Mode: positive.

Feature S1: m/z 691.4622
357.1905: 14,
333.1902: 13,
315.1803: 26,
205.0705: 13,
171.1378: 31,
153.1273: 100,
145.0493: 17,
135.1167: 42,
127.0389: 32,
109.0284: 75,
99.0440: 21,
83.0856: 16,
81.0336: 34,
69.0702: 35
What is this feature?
C36H67O12+; most likely C36H66O12 as [M+H]+. No structure assigned. Retention time: 452 s.
Annotated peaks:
  69.0702 C5H9+
  81.0336 C5H5O+
  83.0856 C6H11+
  99.0440 C5H7O2+
  109.0284 C6H5O2+
  127.0389 C6H7O3+
  135.1167 C10H15+
  145.0493 C6H9O4+
  153.1273 C10H17O+
  171.1378 C10H19O2+
  205.0705 C8H13O6+
  315.1803 C16H27O6+
  333.1902 C16H29O7+
  357.1905 C18H29O7+

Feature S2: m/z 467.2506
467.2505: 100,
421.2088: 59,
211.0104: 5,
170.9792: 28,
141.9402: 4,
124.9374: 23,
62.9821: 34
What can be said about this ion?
No annotation. Retention time: 455 s.

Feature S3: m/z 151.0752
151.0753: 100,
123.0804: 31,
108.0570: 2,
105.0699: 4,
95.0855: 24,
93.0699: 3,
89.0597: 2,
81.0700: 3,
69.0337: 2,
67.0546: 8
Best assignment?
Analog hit: 4-Methylcatechol | Cc1ccc(O)c(O)c1 | [M+H]+ | delta +26.0157 | +C2H2. So [M+H]+ of C9H10O2. Likely change: C2H2 more (two carbons and a double bond). The link is tentative. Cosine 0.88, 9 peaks. Retention time: 455 s.
Annotated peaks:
  67.0546 C5H7+ loss of C4H4O2
  69.0337 C4H5O+ loss of C5H6O
  81.0700 C6H9+ loss of C3H2O2
  93.0699 C7H9+ loss of C2H2O2
  95.0855 C7H11+ loss of C2O2
  105.0699 C8H9+ loss of CH2O2
  123.0804 C8H11O+ loss of CO
  151.0753 C9H11O2+ precursor

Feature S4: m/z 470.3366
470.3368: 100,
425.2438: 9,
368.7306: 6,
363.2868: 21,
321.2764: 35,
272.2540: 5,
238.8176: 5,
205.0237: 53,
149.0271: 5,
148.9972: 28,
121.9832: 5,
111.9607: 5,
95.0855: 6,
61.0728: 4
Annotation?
Unassigned. Retention time: 456 s.

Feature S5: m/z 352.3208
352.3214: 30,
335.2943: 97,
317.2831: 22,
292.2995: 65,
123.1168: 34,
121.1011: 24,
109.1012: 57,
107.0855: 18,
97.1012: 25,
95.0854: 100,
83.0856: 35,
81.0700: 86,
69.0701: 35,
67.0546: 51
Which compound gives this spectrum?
Ion formula C22H42NO2+; adduct and structure open. Retention time: 456 s.
Annotated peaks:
  67.0546 C5H7+
  69.0701 C5H9+
  81.0700 C6H9+
  83.0856 C6H11+
  95.0854 C7H11+
  97.1012 C7H13+
  107.0855 C8H11+
  109.1012 C8H13+
  123.1168 C9H15+
  292.2995 C20H38N+ loss of C2H4O2
  317.2831 C22H37O+ loss of H2O + NH3
  335.2943 C22H39O2+ loss of NH3
  352.3214 C22H42NO2+ precursor

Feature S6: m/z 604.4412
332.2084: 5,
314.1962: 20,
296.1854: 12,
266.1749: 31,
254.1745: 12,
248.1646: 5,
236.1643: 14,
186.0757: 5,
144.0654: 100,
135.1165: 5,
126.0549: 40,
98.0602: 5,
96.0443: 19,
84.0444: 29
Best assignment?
Ion formula probably C32H62NO9+. Retention time: 459 s.
Annotated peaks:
  84.0444 C4H6NO+
  96.0443 C5H6NO+
  98.0602 C5H8NO+
  126.0549 C6H8NO2+
  135.1165 C10H15+
  144.0654 C6H10NO3+
  186.0757 C8H12NO4+
  236.1643 C14H22NO2+
  248.1646 C15H22NO2+
  254.1745 C14H24NO3+
  266.1749 C15H24NO3+
  296.1854 C16H26NO4+
  314.1962 C16H28NO5+

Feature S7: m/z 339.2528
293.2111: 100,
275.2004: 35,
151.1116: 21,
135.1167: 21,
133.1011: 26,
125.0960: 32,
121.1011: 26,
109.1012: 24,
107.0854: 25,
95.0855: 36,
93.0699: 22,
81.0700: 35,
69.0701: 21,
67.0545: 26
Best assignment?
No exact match. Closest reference: FA 18:2;O3 ([M+H-H2O]+ 311.2217), shifted by +28.0313 (+C2H4). That gives C20H35O4+. The scaffold is a hypothesis. Retention time: 461 s.
Annotated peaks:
  67.0545 C5H7+
  69.0701 C5H9+
  81.0700 C6H9+
  93.0699 C7H9+
  95.0855 C7H11+
  107.0854 C8H11+
  109.1012 C8H13+
  125.0960 C8H13O+
  133.1011 C10H13+
  135.1167 C10H15+
  151.1116 C10H15O+ loss of C10H20O3
  275.2004 C18H27O2+ loss of C2H8O2
  293.2111 C18H29O3+ loss of C2H6O

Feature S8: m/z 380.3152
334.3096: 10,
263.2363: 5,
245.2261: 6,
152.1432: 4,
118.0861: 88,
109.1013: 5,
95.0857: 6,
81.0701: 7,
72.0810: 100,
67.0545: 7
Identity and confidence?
C23H42NO3+; most likely C23H41NO3 as [M+H]+. No structure assigned. Class: Carboxylic acids and derivatives. Retention time: 463 s.
Annotated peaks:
  67.0545 C5H7+
  72.0810 C4H10N+
  81.0701 C6H9+
  95.0857 C7H11+
  109.1013 C8H13+
  118.0861 C5H12NO2+
  152.1432 C10H18N+
  245.2261 C18H29+ loss of C5H13NO3
  263.2363 C18H31O+ loss of C5H11NO2
  334.3096 C22H40NO+ loss of CH2O2

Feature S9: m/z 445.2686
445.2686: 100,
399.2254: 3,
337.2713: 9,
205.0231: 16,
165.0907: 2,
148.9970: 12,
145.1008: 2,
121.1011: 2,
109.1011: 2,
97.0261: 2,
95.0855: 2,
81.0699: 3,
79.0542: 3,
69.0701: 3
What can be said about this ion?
C21H43NaO6P+; most likely C21H43O6P as [M+Na]+. No structure assigned. Retention time: 463 s.
Annotated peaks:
  69.0701 C5H9+
  79.0542 C6H7+
  81.0699 C6H9+
  95.0855 C7H11+
  97.0261 C3H6NaO2+
  109.1011 C8H13+
  145.1008 C11H13+
  148.9970 C2H7NaO4P+
  165.0907 C10H13O2+
  205.0231 C5H11NaO5P+
  337.2713 C19H38NaO3+ loss of C2H5O3P
  445.2686 C21H43NaO6P+ precursor
Possible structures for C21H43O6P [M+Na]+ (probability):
  CCCCCCCCCCCCCCCC1OCC(COP(=O)(O)OCC)O1 (in silico), p=11%
  CCCCCCCCCCCCCCCC1OCC(COP(=O)(OC)OC)O1, p=9%
  CCCCCCCCCCCCCCC=COCC(O)COP(=O)(O)OCC (in silico), p=4%
  other, p=76%

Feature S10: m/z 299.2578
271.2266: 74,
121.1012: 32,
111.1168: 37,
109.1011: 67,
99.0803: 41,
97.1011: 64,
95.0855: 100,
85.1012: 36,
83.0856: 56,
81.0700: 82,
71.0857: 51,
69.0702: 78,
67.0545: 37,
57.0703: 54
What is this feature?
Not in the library, but it fragments like FA 18:1 offset by +15.9949 = +O. So [M+H]+ of C18H34O3. Likely change: an extra oxygen (hydroxylated or oxidized form). The scaffold is a hypothesis. Retention time: 467 s.
Annotated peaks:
  57.0703 C4H9+
  67.0545 C5H7+
  69.0702 C5H9+
  71.0857 C5H11+
  81.0700 C6H9+
  83.0856 C6H11+
  85.1012 C6H13+
  95.0855 C7H11+
  97.1011 C7H13+
  99.0803 C6H11O+
  109.1011 C8H13+ loss of C10H22O3
  111.1168 C8H15+ loss of C10H20O3

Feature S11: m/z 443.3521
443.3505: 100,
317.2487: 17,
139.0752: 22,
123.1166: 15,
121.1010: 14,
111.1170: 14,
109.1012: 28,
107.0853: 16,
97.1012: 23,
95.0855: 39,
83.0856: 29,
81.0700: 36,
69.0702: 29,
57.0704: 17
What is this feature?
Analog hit: FA 22:1 | [M+H]+ | delta +104.0262 | +C7H4O. That gives C29H46O3 ([M+H]+). The scaffold is a hypothesis. Retention time: 467 s.
Annotated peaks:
  57.0704 C4H9+
  69.0702 C5H9+
  81.0700 C6H9+
  83.0856 C6H11+
  95.0855 C7H11+
  97.1012 C7H13+
  107.0853 C8H11+
  109.1012 C8H13+
  111.1170 C8H15+
  123.1166 C9H15+
  443.3505 C29H47O3+ precursor

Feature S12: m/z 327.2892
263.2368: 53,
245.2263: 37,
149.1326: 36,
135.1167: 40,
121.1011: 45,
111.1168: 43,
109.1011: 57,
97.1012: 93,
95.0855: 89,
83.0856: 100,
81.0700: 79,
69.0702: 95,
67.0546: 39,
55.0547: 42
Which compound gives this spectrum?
Level 3: related to FA 18:2 ethyl ester, with +H2O (+18.0106 Da). Ion formula C20H39O3+. Most simply water added: a hydrated form, or a less dehydrated ion of the same compound, position undetermined. Treat the relationship as a lead only. Retention time: 468 s.
Annotated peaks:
  81.0700 C6H9+
  83.0856 C6H11+
  95.0855 C7H11+
  97.1012 C7H13+
  109.1011 C8H13+
  111.1168 C8H15+
  135.1167 C10H15+ loss of C10H24O3
  149.1326 C11H17+ loss of C9H22O3
  245.2263 C18H29+ loss of C2H10O3
  263.2368 C18H31O+ loss of C2H8O2

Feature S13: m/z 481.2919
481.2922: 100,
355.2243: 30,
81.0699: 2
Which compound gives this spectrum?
C28H42NaO5+; most likely C28H42O5 as [M+Na]+. No structure assigned. Retention time: 470 s.
Annotated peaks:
  81.0699 C6H9+
  355.2243 C21H32NaO3+ loss of C7H10O2
  481.2922 C28H42NaO5+ precursor

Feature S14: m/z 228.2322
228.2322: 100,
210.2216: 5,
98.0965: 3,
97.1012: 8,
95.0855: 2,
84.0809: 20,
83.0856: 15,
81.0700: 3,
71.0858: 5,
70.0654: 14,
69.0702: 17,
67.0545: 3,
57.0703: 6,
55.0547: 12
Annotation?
C14H30NO+; most likely C14H29NO as [M+H]+. No structure assigned. Retention time: 472 s.
Annotated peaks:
  55.0547 C4H7+ loss of C10H23NO
  57.0703 C4H9+ loss of C10H21NO
  67.0545 C5H7+ loss of C9H23NO
  69.0702 C5H9+ loss of C9H21NO
  70.0654 C4H8N+ loss of C10H22O
  71.0858 C5H11+ loss of C9H19NO
  81.0700 C6H9+ loss of C8H21NO
  83.0856 C6H11+ loss of C8H19NO
  84.0809 C5H10N+ loss of C9H20O
  95.0855 C7H11+ loss of C7H19NO
  97.1012 C7H13+ loss of C7H17NO
  98.0965 C6H12N+ loss of C8H18O
  210.2216 C14H28N+ loss of H2O
  228.2322 C14H30NO+ precursor

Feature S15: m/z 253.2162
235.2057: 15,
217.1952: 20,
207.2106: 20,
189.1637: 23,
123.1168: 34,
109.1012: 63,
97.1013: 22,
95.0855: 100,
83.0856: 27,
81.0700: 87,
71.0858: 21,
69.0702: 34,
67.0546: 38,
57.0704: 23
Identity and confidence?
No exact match. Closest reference: 8-hydroxy-8-(3-octyloxiran-2-yl)octanoic acid, CCCCCCCCC1OC1C(O)CCCCCCC(=O)O ([M+H-2H2O]+ 279.2319), shifted by -26.0157 (-C2H2). Ion formula C16H29O2+. The link is tentative. Retention time: 474 s.
Annotated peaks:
  57.0704 C4H9+ loss of C12H20O2
  67.0546 C5H7+ loss of C11H22O2
  69.0702 C5H9+ loss of C11H20O2
  71.0858 C5H11+ loss of C11H18O2
  81.0700 C6H9+ loss of C10H20O2
  83.0856 C6H11+ loss of C10H18O2
  95.0855 C7H11+ loss of C9H18O2
  97.1013 C7H13+ loss of C9H16O2
  109.1012 C8H13+ loss of C8H16O2
  123.1168 C9H15+ loss of C7H14O2
  207.2106 C15H27+ loss of CH2O2
  217.1952 C16H25+ loss of 2 H2O
  235.2057 C16H27O+ loss of H2O

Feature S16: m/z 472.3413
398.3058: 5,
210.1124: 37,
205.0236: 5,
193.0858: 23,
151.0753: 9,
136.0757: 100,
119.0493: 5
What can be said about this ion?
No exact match. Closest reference: FA 18:2 amide of tyrosine ([M+H]+ 444.3108), shifted by +28.0313 (+C2H4). Formula C29H45NO4, [M+H]+. Reads as C2H4 more (chain two carbons longer, or two methyls). Treat the relationship as a lead only. Retention time: 474 s.
Annotated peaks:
  119.0493 C8H7O+
  136.0757 C8H10NO+
  151.0753 C9H11O2+
  193.0858 C11H13O3+
  210.1124 C11H16NO3+

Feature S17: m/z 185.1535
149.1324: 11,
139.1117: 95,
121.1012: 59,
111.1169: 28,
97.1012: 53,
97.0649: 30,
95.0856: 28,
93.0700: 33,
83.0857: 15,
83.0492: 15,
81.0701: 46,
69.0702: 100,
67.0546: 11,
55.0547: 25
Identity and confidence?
Ion formula C11H21O2+; adduct and structure open. Class: Fatty Acyls. Retention time: 477 s.
Annotated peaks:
  55.0547 C4H7+ loss of C7H14O2
  67.0546 C5H7+ loss of C6H14O2
  69.0702 C5H9+ loss of C6H12O2
  81.0701 C6H9+ loss of C5H12O2
  83.0492 C5H7O+ loss of C6H14O
  83.0857 C6H11+ loss of C5H10O2
  93.0700 C7H9+ loss of C4H12O2
  95.0856 C7H11+ loss of C4H10O2
  97.0649 C6H9O+ loss of C5H12O
  97.1012 C7H13+ loss of C4H8O2
  111.1169 C8H15+ loss of C3H6O2
  139.1117 C9H15O+ loss of C2H6O
  149.1324 C11H17+ loss of 2 H2O

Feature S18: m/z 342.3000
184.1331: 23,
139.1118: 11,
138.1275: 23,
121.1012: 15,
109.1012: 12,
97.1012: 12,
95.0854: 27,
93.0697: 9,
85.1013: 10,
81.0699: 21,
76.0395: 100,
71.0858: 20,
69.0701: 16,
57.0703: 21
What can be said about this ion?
Level 3: C20H39NO3 | [M+H]+ | N-Stearoylglycine or isomer | CCCCCCCCCCCCCCCCCC(=O)NCC(=O)O Branching and double-bond position are not determined by this spectrum. (Carboxylic acids and derivatives). Retention time: 483 s.
Annotated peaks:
  57.0703 C4H9+
  69.0701 C5H9+
  71.0858 C5H11+
  76.0395 C2H6NO2+
  81.0699 C6H9+
  85.1013 C6H13+
  93.0697 C7H9+
  95.0854 C7H11+
  97.1012 C7H13+
  109.1012 C8H13+
  139.1118 C9H15O+

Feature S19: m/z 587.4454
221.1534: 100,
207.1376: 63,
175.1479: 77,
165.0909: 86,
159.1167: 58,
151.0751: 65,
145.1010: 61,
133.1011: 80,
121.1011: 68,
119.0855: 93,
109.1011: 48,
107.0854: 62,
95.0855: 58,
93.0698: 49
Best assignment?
Ion formula C40H59O3+; adduct and structure open. Another ion of the same compound would help confirm this. Retention time: 491 s.
Annotated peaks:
  93.0698 C7H9+
  95.0855 C7H11+
  107.0854 C8H11+
  109.1011 C8H13+
  119.0855 C9H11+
  133.1011 C10H13+
  145.1010 C11H13+
  151.0751 C9H11O2+
  159.1167 C12H15+
  165.0909 C10H13O2+
  175.1479 C13H19+
  207.1376 C13H19O2+
  221.1534 C14H21O2+

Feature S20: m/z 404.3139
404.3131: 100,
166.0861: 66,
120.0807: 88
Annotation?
Unknown. Retention time: 492 s.

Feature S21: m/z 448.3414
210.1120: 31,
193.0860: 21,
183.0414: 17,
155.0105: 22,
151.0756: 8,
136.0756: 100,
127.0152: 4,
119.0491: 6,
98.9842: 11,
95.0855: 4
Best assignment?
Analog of Tyr-C16:0 (CCCCCCCCCCCCCCCC(=O)NC(Cc1ccc(O)cc1)C(=O)O); mass difference +28.0313, +C2H4. Ion C27H46NO4+, neutral C27H45NO4. The formula is firmer than the structure. Retention time: 493 s.
Annotated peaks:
  95.0855 C7H11+
  119.0491 C8H7O+
  136.0756 C8H10NO+
  151.0756 C9H11O2+
  193.0860 C11H13O3+
  210.1120 C11H16NO3+

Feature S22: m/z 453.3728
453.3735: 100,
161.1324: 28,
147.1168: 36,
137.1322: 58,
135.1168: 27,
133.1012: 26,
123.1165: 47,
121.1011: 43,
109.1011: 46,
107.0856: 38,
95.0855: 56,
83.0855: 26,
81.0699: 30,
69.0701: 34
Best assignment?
Ion formula C31H49O2+; adduct and structure open. Retention time: 493 s.
Annotated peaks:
  69.0701 C5H9+
  81.0699 C6H9+
  83.0855 C6H11+
  95.0855 C7H11+
  107.0856 C8H11+
  109.1011 C8H13+
  123.1165 C9H15+
  133.1012 C10H13+
  135.1168 C10H15+
  137.1322 C10H17+
  147.1168 C11H15+
  161.1324 C12H17+
  453.3735 C31H49O2+ precursor

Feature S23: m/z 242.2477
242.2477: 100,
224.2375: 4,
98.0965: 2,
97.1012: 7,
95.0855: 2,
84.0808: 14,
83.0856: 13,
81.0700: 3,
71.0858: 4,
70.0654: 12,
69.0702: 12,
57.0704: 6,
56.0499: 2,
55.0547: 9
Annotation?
C15H32NO+; most likely C15H31NO as [M+H]+. No structure assigned. Retention time: 495 s.
Annotated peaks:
  55.0547 C4H7+ loss of C11H25NO
  56.0499 C3H6N+ loss of C12H26O
  57.0704 C4H9+ loss of C11H23NO
  69.0702 C5H9+ loss of C10H23NO
  70.0654 C4H8N+ loss of C11H24O
  71.0858 C5H11+ loss of C10H21NO
  81.0700 C6H9+ loss of C9H23NO
  83.0856 C6H11+ loss of C9H21NO
  84.0808 C5H10N+ loss of C10H22O
  95.0855 C7H11+ loss of C8H21NO
  97.1012 C7H13+ loss of C8H19NO
  98.0965 C6H12N+ loss of C9H20O
  224.2375 C15H30N+ loss of H2O
  242.2477 C15H32NO+ precursor

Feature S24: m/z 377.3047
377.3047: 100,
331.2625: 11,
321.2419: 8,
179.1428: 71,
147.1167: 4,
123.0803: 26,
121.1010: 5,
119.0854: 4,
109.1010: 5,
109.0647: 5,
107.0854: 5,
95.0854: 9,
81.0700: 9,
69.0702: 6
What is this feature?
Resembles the [M+H-H2O]+ spectrum of FA 18:3;O2 (m/z 293.2111); the precursor differs by +C6H12. Ion formula C24H41O3+. Treat the relationship as a lead only. Retention time: 499 s.
Annotated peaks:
  69.0702 C5H9+
  81.0700 C6H9+
  95.0854 C7H11+
  107.0854 C8H11+
  109.0647 C7H9O+
  109.1010 C8H13+
  119.0854 C9H11+
  123.0803 C8H11O+
  147.1167 C11H15+
  179.1428 C12H19O+ loss of C12H22O2
  377.3047 C24H41O3+ precursor

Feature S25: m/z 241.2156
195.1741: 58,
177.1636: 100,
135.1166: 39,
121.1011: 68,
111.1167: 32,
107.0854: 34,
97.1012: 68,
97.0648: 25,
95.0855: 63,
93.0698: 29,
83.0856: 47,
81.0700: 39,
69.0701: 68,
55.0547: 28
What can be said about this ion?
C15H29O2+; most likely C15H28O2 as [M+H]+. No structure assigned. Class: Fatty Acyls. Retention time: 500 s.
Annotated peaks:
  55.0547 C4H7+ loss of C11H22O2
  69.0701 C5H9+ loss of C10H20O2
  81.0700 C6H9+ loss of C9H20O2
  83.0856 C6H11+ loss of C9H18O2
  93.0698 C7H9+ loss of C8H20O2
  95.0855 C7H11+ loss of C8H18O2
  97.0648 C6H9O+ loss of C9H20O
  97.1012 C7H13+ loss of C8H16O2
  107.0854 C8H11+ loss of C7H18O2
  111.1167 C8H15+ loss of C7H14O2
  177.1636 C13H21+ loss of C2H8O2
  195.1741 C13H23O+ loss of C2H6O

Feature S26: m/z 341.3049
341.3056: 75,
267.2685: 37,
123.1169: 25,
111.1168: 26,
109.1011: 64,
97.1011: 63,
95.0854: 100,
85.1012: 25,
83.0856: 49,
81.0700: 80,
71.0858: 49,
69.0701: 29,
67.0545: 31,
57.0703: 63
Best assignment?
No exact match. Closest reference: MG 14:0 ([M+H-H2O]+ 285.2424), shifted by +56.0626 (+C4H8). Ion formula C21H41O3+. Suggests C4H8 more (longer chain). The link is tentative. Retention time: 505 s.
Annotated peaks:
  57.0703 C4H9+
  67.0545 C5H7+
  69.0701 C5H9+
  71.0858 C5H11+
  81.0700 C6H9+
  83.0856 C6H11+
  85.1012 C6H13+
  95.0854 C7H11+
  97.1011 C7H13+
  109.1011 C8H13+
  111.1168 C8H15+
  123.1169 C9H15+
  267.2685 C18H35O+ loss of C3H6O2
  341.3056 C21H41O3+ precursor

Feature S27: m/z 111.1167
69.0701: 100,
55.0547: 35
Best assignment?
Ion formula C8H15+; adduct and structure open. Retention time: 507 s.
Annotated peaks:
  55.0547 C4H7+ loss of C4H8
  69.0701 C5H9+ loss of C3H6

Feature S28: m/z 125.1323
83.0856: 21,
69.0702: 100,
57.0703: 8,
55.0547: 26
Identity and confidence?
Ion formula C9H17+; adduct and structure open. Retention time: 507 s.
Annotated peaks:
  55.0547 C4H7+ loss of C5H10
  57.0703 C4H9+ loss of C5H8
  69.0702 C5H9+ loss of C4H8
  83.0856 C6H11+ loss of C3H6

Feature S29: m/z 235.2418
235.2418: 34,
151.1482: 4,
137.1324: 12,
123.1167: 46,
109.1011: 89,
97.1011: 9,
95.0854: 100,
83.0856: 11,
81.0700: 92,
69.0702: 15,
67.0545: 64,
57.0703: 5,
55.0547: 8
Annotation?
Ion formula C17H31+; adduct and structure open. Retention time: 508 s.
Annotated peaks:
  55.0547 C4H7+ loss of C13H24
  57.0703 C4H9+ loss of C13H22
  67.0545 C5H7+ loss of C12H24
  69.0702 C5H9+ loss of C12H22
  81.0700 C6H9+ loss of C11H22
  83.0856 C6H11+ loss of C11H20
  95.0854 C7H11+ loss of C10H20
  97.1011 C7H13+ loss of C10H18
  109.1011 C8H13+ loss of C9H18
  123.1167 C9H15+ loss of C8H16
  137.1324 C10H17+ loss of C7H14
  151.1482 C11H19+ loss of C6H12
  235.2418 C17H31+ precursor
Possible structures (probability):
  heptadeca-8,10-dien-7-ol, CCCCCCC=CC=CC(O)CCCCCC as [M+H-H2O]+, p=7%
  heptadeca-9,11-dien-8-ol, CCCCCC=CC=CC(O)CCCCCCC as [M+H-H2O]+, p=7%
  heptadeca-7,9-dien-6-ol, CCCCCCCC=CC=CC(O)CCCCC as [M+H-H2O]+, p=7%
  3Z,6Z,9Z-Heptadecatriene, CCC=CCC=CCC=CCCCCCCC as [M+H]+, p=7%
  other, p=72%

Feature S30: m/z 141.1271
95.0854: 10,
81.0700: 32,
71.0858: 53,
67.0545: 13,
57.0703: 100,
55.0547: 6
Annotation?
Ion formula C9H17O+; adduct and structure open. Retention time: 509 s.
Annotated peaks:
  55.0547 C4H7+ loss of C5H10O
  57.0703 C4H9+ loss of C5H8O
  67.0545 C5H7+ loss of C4H10O
  71.0858 C5H11+ loss of C4H6O
  81.0700 C6H9+ loss of C3H8O
  95.0854 C7H11+ loss of C2H6O

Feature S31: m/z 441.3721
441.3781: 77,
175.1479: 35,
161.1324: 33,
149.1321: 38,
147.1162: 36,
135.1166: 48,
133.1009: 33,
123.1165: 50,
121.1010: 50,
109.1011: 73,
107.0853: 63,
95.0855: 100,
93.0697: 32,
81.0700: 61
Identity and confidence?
Putatively Protopanaxatriol (C30H52O4, [M+H-2H2O]+): CC(C)=CCCC(C)(O)C1CCC2(C)C1C(O)CC1C3(C)CCC(O)C(C)(C)C3C(O)CC12C. Compound class: Prenol lipids. Retention time: 512 s.
Annotated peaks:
  81.0700 C6H9+
  93.0697 C7H9+
  95.0855 C7H11+
  107.0853 C8H11+
  109.1011 C8H13+
  123.1165 C9H15+
  133.1009 C10H13+
  135.1166 C10H15+
  147.1162 C11H15+
  149.1321 C11H17+
  161.1324 C12H17+
  175.1479 C13H19+

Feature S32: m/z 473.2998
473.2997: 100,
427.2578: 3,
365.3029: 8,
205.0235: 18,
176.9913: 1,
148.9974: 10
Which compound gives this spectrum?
C23H47NaO6P+; most likely C23H47O6P as [M+Na]+. No structure assigned. Retention time: 517 s.
Annotated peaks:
  148.9974 C2H7NaO4P+
  176.9913 C3H7NaO5P+
  205.0235 C5H11NaO5P+
  365.3029 C21H42NaO3+ loss of C2H5O3P
  427.2578 C21H41NaO5P+ loss of C2H6O
  473.2997 C23H47NaO6P+ precursor

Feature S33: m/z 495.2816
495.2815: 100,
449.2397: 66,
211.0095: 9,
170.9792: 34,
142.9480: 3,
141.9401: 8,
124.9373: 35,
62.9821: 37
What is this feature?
No confident match or formula. Retention time: 519 s.

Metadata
Source given for the study: environmental samples
Acquired on: Q Exactive
Study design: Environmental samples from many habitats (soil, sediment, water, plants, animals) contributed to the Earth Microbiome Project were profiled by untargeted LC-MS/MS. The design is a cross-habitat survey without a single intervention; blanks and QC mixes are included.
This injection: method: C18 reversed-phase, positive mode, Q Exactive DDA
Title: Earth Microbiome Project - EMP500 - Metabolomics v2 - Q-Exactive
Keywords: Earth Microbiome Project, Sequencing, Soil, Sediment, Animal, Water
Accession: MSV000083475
